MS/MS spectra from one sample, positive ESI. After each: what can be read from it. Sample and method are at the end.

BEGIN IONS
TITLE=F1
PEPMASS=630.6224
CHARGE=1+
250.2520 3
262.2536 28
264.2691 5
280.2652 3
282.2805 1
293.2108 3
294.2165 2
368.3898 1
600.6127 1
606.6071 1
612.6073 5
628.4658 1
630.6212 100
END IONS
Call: Ion C42H80NO2+, likely [M+H-H2O]+ of C42H81NO3; structure open. Likely class: Fatty Acyls. Observed at 8.7 min.
Peak assignments: 250.2520 C17H32N+; 262.2536 C18H32N+; 264.2691 C18H34N+; 280.2652 C18H34NO+; 368.3898 C24H50NO+; 612.6073 C42H78NO+; 630.6212 C42H80NO2+ (precursor)

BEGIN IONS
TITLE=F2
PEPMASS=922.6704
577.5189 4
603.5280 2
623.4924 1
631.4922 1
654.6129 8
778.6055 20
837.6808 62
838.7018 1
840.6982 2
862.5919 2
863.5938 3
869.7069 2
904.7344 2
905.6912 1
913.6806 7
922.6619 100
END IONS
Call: Unassigned. Observed at 8.6 min.

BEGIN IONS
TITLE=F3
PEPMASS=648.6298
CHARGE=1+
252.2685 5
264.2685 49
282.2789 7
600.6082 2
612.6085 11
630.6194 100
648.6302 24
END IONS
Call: ceramide; Cer 18:1;O2/24:1; C42H81NO3; [M+H]+. Observed at 8.5 min.
Peak assignments: 252.2685 C17H34N+; 264.2685 C18H34N+; 282.2789 C18H36NO+; 612.6085 C42H78NO+; 630.6194 C42H80NO2+; 648.6302 C42H82NO3+ (precursor)

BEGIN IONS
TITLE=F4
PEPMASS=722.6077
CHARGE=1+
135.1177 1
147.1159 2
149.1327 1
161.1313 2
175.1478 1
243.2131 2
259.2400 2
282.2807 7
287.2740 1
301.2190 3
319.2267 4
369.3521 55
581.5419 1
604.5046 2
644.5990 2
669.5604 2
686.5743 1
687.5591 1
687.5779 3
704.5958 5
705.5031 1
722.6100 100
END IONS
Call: Lipid CE 20:4;O2 (C47H76O4, [M+NH4]+); chains and positions are not fixed. Observed at 8.5 min.
Peak assignments: 282.2807 C18H36NO+; 319.2267 C20H31O3+; 369.3521 C27H45+; 704.5958 C47H78NO3+; 722.6100 C47H80NO4+ (precursor)

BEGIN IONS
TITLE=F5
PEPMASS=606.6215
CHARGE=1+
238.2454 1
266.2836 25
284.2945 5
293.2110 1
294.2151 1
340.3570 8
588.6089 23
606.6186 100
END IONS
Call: The ion is C40H80NO2+. Observed at 8.6 min.
Peak assignments: 266.2836 C18H36N+; 284.2945 C18H38NO+; 340.3570 C22H46NO+; 588.6089 C40H78NO+; 606.6186 C40H80NO2+ (precursor)

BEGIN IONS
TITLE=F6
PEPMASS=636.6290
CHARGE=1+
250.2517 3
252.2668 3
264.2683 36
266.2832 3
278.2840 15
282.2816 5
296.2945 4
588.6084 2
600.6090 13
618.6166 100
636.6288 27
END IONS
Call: ceramide; Cer 41:1;O2; C41H81NO3; [M+H]+. Observed at 8.6 min.
Peak assignments: 264.2683 C18H34N+; 278.2840 C19H36N+; 282.2816 C18H36NO+; 600.6090 C41H78NO+; 618.6166 C41H80NO2+; 636.6288 C41H82NO3+ (precursor)

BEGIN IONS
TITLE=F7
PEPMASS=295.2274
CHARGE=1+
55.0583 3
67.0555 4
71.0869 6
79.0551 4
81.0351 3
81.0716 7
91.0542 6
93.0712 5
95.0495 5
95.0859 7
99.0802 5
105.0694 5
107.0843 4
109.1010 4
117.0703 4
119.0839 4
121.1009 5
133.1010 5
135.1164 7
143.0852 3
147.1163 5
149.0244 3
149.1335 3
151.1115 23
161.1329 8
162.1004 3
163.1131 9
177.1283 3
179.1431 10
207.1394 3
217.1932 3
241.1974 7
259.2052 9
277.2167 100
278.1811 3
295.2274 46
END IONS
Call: Ion C18H31O3+, likely [M+H]+ of C18H30O3; structure open. Observed at 8.5 min.
Peak assignments: 91.0542 C7H7+; 95.0495 C6H7O+; 95.0859 C7H11+; 99.0802 C6H11O+; 105.0694 C8H9+; 121.1009 C9H13+; 133.1010 C10H13+; 135.1164 C10H15+; 147.1163 C11H15+; 151.1115 C10H15O+; 161.1329 C12H17+; 163.1131 C11H15O+; 179.1431 C12H19O+; 259.2052 C18H27O+; 277.2167 C18H29O2+; 295.2274 C18H31O3+ (precursor)

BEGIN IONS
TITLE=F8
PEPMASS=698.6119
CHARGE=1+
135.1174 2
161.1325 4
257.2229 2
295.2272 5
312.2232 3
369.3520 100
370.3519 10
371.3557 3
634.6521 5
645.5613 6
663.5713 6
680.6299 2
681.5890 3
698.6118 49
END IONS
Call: Ion C45H80NO4+, likely [M+NH4]+ of C45H76O4; structure open. Observed at 8.8 min.
Peak assignments: 295.2272 C18H31O3+; 369.3520 C27H45+; 645.5613 C45H73O2+; 663.5713 C45H75O3+; 698.6118 C45H80NO4+ (precursor)

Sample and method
Run type: pooled QC
Project: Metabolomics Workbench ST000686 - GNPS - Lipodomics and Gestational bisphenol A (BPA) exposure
Tags: Metabolomics Workbench, ST000686, MS analysis
